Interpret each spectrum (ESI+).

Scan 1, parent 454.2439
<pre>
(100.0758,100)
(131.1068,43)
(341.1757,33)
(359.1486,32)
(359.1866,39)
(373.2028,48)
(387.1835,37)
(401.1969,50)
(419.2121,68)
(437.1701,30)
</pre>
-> Ion formula C23H36NO8+; adduct and structure open. Retention 475 s.
Fragment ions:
  131.1068 C7H15O2+
  341.1757 C21H25O4+
  359.1486 C20H23O6+ loss of C3H13NO2
  359.1866 C21H27O5+ loss of C2H9NO3
  401.1969 C23H29O6+ loss of 2 H2O + NH3

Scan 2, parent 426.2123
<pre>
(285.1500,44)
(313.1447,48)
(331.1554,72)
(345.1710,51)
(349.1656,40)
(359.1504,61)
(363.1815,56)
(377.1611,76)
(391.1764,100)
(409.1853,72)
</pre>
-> Likely formula C21H28O8 ([M+NH4]+, ion C21H32NO8+). Retention 474 s.
Fragment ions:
  313.1447 C19H21O4+
  349.1656 C19H25O6+ loss of C2H7NO2
  363.1815 C20H27O6+ loss of CH5NO2
  391.1764 C21H27O7+ loss of H2O + NH3
  409.1853 C21H29O8+ loss of NH3

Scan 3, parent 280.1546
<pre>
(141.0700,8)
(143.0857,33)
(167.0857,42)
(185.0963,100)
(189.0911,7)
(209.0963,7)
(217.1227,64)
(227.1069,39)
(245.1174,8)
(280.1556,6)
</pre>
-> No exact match. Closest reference: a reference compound, C=C1C(=O)OC2C1CCC(C)C1(CCC(=O)O1)C2(C)O ([M+NH4]+ 298.1649), shifted by -18.0106 (-H2O). (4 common, 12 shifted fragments) Ion formula C15H22NO4+. The formula is firmer than the structure. Retention 474 s.
Fragment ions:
  141.0700 C11H9+
  143.0857 C11H11+
  167.0857 C13H11+
  185.0963 C13H13O+ loss of C2H9NO3
  189.0911 C12H13O2+ loss of C3H9NO2
  209.0963 C15H13O+ loss of H9NO3
  217.1227 C14H17O2+ loss of CH5NO2
  227.1069 C15H15O2+ loss of 2 H2O + NH3
  245.1174 C15H17O3+ loss of H2O + NH3
  280.1556 C15H22NO4+ (precursor)

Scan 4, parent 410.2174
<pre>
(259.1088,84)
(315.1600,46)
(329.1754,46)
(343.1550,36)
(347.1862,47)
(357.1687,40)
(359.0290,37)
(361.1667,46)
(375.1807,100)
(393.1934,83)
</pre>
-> Likely formula C21H28O7 ([M+NH4]+, ion C21H32NO7+). Retention 476 s.
Fragment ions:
  315.1600 C19H23O4+ loss of C2H9NO3
  329.1754 C20H25O4+ loss of CH7NO3
  343.1550 C20H23O5+ loss of CH9NO2
  347.1862 C20H27O5+ loss of CH5NO2
  375.1807 C21H27O6+ loss of H2O + NH3

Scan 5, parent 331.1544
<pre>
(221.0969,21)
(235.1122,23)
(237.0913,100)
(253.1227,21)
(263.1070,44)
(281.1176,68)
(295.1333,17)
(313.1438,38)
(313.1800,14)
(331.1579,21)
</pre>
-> Ion formula C19H23O5+; adduct and structure open. Retention 473 s.
Fragment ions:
  221.0969 C16H13O+
  235.1122 C17H15O+ loss of C2H8O4
  237.0913 C16H13O2+ loss of C3H10O3
  253.1227 C17H17O2+ loss of C2H6O3
  263.1070 C18H15O2+ loss of CH8O3
  281.1176 C18H17O3+ loss of CH6O2
  295.1333 C19H19O3+ loss of 2 H2O
  313.1438 C19H21O4+ loss of H2O
  331.1579 C19H23O5+ (precursor)

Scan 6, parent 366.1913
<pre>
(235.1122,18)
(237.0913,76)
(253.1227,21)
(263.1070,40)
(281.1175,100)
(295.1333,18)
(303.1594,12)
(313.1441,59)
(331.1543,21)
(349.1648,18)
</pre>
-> Likely formula C19H24O6 ([M+NH4]+, ion C19H28NO6+). Retention 473 s.
Fragment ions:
  235.1122 C17H15O+
  237.0913 C16H13O2+
  253.1227 C17H17O2+
  263.1070 C18H15O2+
  281.1175 C18H17O3+ loss of CH11NO3
  295.1333 C19H19O3+ loss of H9NO3
  303.1594 C18H23O4+ loss of CH5NO2
  313.1441 C19H21O4+ loss of 2 H2O + NH3
  331.1543 C19H23O5+ loss of H2O + NH3
  349.1648 C19H25O6+ loss of NH3

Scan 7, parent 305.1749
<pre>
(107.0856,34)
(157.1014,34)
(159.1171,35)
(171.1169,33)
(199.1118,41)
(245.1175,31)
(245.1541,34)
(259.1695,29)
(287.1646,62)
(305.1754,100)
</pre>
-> Ion formula C18H25O4+; adduct and structure open. Retention 474 s.
Fragment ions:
  107.0856 C8H11+
  157.1014 C12H13+
  159.1171 C12H15+
  171.1169 C13H15+
  199.1118 C14H15O+
  245.1175 C15H17O3+ loss of C3H8O
  245.1541 C16H21O2+ loss of C2H4O2
  259.1695 C17H23O2+ loss of CH2O2
  287.1646 C18H23O3+ loss of H2O
  305.1754 C18H25O4+ (precursor)

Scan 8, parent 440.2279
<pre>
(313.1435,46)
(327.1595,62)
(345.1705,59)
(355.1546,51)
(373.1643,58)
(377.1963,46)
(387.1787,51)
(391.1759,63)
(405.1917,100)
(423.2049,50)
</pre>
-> Ion formula C22H34NO8+; adduct and structure open. Retention 480 s.
Fragment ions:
  313.1435 C19H21O4+
  327.1595 C20H23O4+
  345.1705 C20H25O5+ loss of C2H9NO3
  355.1546 C21H23O5+ loss of CH11NO3
  373.1643 C21H25O6+ loss of CH9NO2
  377.1963 C21H29O6+ loss of CH5NO2
  391.1759 C21H27O7+ loss of CH7NO
  405.1917 C22H29O7+ loss of H2O + NH3

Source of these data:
Source given for the study: environmental samples
Instrument: Q Exactive
Study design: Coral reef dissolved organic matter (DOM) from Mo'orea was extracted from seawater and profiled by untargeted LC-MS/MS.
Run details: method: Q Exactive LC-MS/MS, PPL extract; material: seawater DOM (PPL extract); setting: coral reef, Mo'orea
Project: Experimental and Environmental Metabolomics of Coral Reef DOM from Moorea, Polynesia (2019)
